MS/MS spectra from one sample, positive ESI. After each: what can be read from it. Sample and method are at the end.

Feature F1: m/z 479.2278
mz 109.065 intensity 38 C7H9O+, mz 119.086 intensity 32 C9H11+, mz 121.101 intensity 33 C9H13+, mz 133.101 intensity 55 C10H13+, mz 157.102 intensity 36 C12H13+, mz 159.081 intensity 51 C11H11O+, mz 171.117 intensity 36 C13H15+, mz 173.096 intensity 34 C12H13O+, mz 177.091 intensity 42 C11H13O2+, mz 181.086 intensity 38 C10H13O3+, mz 197.097 intensity 34 C14H13O+, mz 211.112 intensity 39 C15H15O+, mz 213.129 intensity 33, mz 271.133 intensity 42 C17H19O3+, mz 285.149 intensity 41 C18H21O3+ (loss of C7H14O6), mz 323.162 intensity 37, mz 341.174 intensity 35 C21H25O4+ (loss of C4H10O5), mz 351.158 intensity 39, mz 355.191 intensity 32 C22H27O4+ (loss of C3H8O5), mz 383.185 intensity 42 C23H27O5+ (loss of C2H8O4), mz 461.223 intensity 35, mz 479.230 intensity 100 C25H35O9+ (precursor)
ID: The ion is C25H35O9+. Estimated probability 0.98. RT = 502 s

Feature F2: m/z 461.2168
mz 95.049 intensity 12 C6H7O+, mz 95.086 intensity 18 C7H11+, mz 105.070 intensity 10 C8H9+, mz 107.086 intensity 10 C8H11+, mz 109.065 intensity 11 C7H9O+, mz 119.086 intensity 11 C9H11+, mz 121.101 intensity 14 C9H13+, mz 133.102 intensity 16 C10H13+, mz 145.101 intensity 15 C11H13+, mz 159.116 intensity 10 C12H15+, mz 177.091 intensity 11 C11H13O2+, mz 209.133 intensity 10 C16H17+, mz 211.112 intensity 15 C15H15O+, mz 277.122 intensity 10, mz 295.170 intensity 10 C20H23O2+ (loss of C5H10O6), mz 323.166 intensity 11, mz 337.182 intensity 10, mz 365.214 intensity 10, mz 383.184 intensity 12, mz 397.242 intensity 10, mz 411.222 intensity 15, mz 461.219 intensity 100 C25H33O8+ (precursor)
ID: The ion is C25H33O8+. Estimated probability 0.93. RT = 566 s

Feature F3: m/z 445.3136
mz 81.070 intensity 5 C6H9+, mz 91.054 intensity 4 C7H7+, mz 93.070 intensity 6 C7H9+, mz 95.086 intensity 9 C7H11+, mz 107.086 intensity 6 C8H11+, mz 121.101 intensity 5 C9H13+, mz 131.085 intensity 4 C10H11+, mz 145.102 intensity 5 C11H13+, mz 157.102 intensity 5 C12H13+, mz 159.081 intensity 6 C11H11O+, mz 173.132 intensity 5 C13H17+, mz 209.133 intensity 4, mz 229.123 intensity 4, mz 293.159 intensity 4, mz 315.161 intensity 4, mz 335.203 intensity 5, mz 367.227 intensity 7, mz 413.195 intensity 4, mz 427.250 intensity 7, mz 429.087 intensity 6, mz 430.094 intensity 9, mz 445.313 intensity 100 C22H46NaO7+ (precursor)
ID: C22H46NaO7+; most likely C22H46O7 as [M+Na]+. No structure assigned. Class: Organooxygen compounds. Another ion of the same compound would help confirm this. Estimated probability 0.93. RT = 623 s

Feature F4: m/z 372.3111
mz 88.039 intensity 13 C3H6NO2+, mz 95.086 intensity 4 C7H11+, mz 106.050 intensity 100 C3H8NO3+, mz 283.264 intensity 11 C18H35O2+ (loss of C3H7NO2)
ID: Putatively Ser-C18:0 (C21H41NO4, [M+H]+): CCCCCCCCCCCCCCCCCC(=O)NC(CO)C(=O)O The spectrum does not place double bonds or branches. RT = 669 s

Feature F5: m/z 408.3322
mz 83.086 intensity 9 C6H11+, mz 85.102 intensity 12 C6H13+, mz 87.044 intensity 10 C4H7O2+, mz 89.060 intensity 34, mz 97.065 intensity 4 C6H9O+, mz 97.101 intensity 5 C7H13+, mz 103.039 intensity 4 C4H7O3+, mz 103.076 intensity 5 C5H11O2+, mz 107.070 intensity 5 C4H11O3+, mz 117.055 intensity 100 C5H9O3+, mz 133.087 intensity 9, mz 163.096 intensity 4 C7H15O4+, mz 195.123 intensity 8 C8H19O5+, mz 223.118 intensity 21 C9H19O6+ (loss of C12H27N), mz 257.244 intensity 5, mz 291.770 intensity 4, mz 324.326 intensity 4, mz 348.274 intensity 11 C18H38NO5+ (loss of C3H8O), mz 363.309 intensity 7, mz 376.270 intensity 30
ID: C21H46NO6+; most likely C21H42O6 as [M+NH4]+. No structure assigned. Class: Carboxylic acids and derivatives. Estimated probability 0.93. RT = 672 s.
Ranked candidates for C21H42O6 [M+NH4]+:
2-[2-[2-(2-dodecoxyethoxy)ethoxy]ethoxy]ethyl formate, CCCCCCCCCCCCOCCOCCOCCOCCOC=O 0.42
not listed 0.58

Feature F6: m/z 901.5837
mz 91.868 intensity 13, mz 475.212 intensity 10, mz 476.216 intensity 5, mz 485.234 intensity 11, mz 502.239 intensity 4 C34H32NO3+, mz 503.244 intensity 13, mz 508.336 intensity 4, mz 515.244 intensity 20, mz 515.904 intensity 4, mz 531.240 intensity 63 C33H31N4O3+, mz 549.253 intensity 5, mz 557.249 intensity 4, mz 559.234 intensity 25 C34H31N4O4+, mz 563.266 intensity 65 C34H35N4O4+, mz 564.269 intensity 7, mz 590.256 intensity 5 C37H36NO6+, mz 591.260 intensity 100 C35H35N4O5+, mz 622.276 intensity 9, mz 623.288 intensity 45 C36H39N4O6+, mz 842.576 intensity 6, mz 869.559 intensity 7 C55H73N4O5+ (loss of CH4O), mz 901.578 intensity 11 C56H77N4O6+ (precursor)
ID: C56H77N4O6+; most likely C56H76N4O6 as [M+H]+. No structure assigned. Class: Tetrapyrroles and derivatives. Estimated probability 0.93. RT = 689 s

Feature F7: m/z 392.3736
mz 83.086 intensity 3, mz 85.101 intensity 20 C6H13+, mz 89.060 intensity 100, mz 97.101 intensity 4 C7H13+, mz 107.070 intensity 7 C4H11O3+, mz 133.086 intensity 23, mz 149.024 intensity 43, mz 150.027 intensity 21, mz 151.097 intensity 61 C6H15O4+, mz 167.034 intensity 4, mz 375.348 intensity 11 C22H47O4+ (loss of NH3)
ID: C22H50NO4+; most likely C22H46O4 as [M+NH4]+. No structure assigned. Estimated probability 0.91. RT = 715 s.
Ranked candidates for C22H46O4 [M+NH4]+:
2-[2-(2-hexadecoxyethoxy)ethoxy]ethanol, CCCCCCCCCCCCCCCCOCCOCCOCCO 0.52
2-[2-[2-(2-hexyldecoxy)ethoxy]ethoxy]ethanol, CCCCCCCCC(CCCCCC)COCCOCCOCCO 0.04
CC(C)CCCCCCCCCCCCCOCCOCCOCCO (in silico) 0.03
not listed 0.41

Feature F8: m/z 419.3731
mz 83.086 intensity 6 C6H11+, mz 84.102 intensity 6, mz 85.101 intensity 22 C6H13+, mz 89.060 intensity 100, mz 90.103 intensity 6, mz 95.086 intensity 6 C7H11+, mz 107.070 intensity 13 C4H11O3+, mz 133.086 intensity 33, mz 151.097 intensity 10 C6H15O4+, mz 174.854 intensity 5, mz 195.123 intensity 24 C8H19O5+, mz 214.199 intensity 6, mz 258.185 intensity 5, mz 271.016 intensity 5
ID: The ion is C24H51O5+. Class: Organooxygen compounds. Estimated probability 1.00. RT = 715 s

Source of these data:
Source given for the study: environmental samples
Instrument: Q Exactive
Method: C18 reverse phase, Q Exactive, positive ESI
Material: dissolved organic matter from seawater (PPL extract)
Extract: solid phase extraction (PPL), methanol
Title: Lab ETNP 2017 and 2018
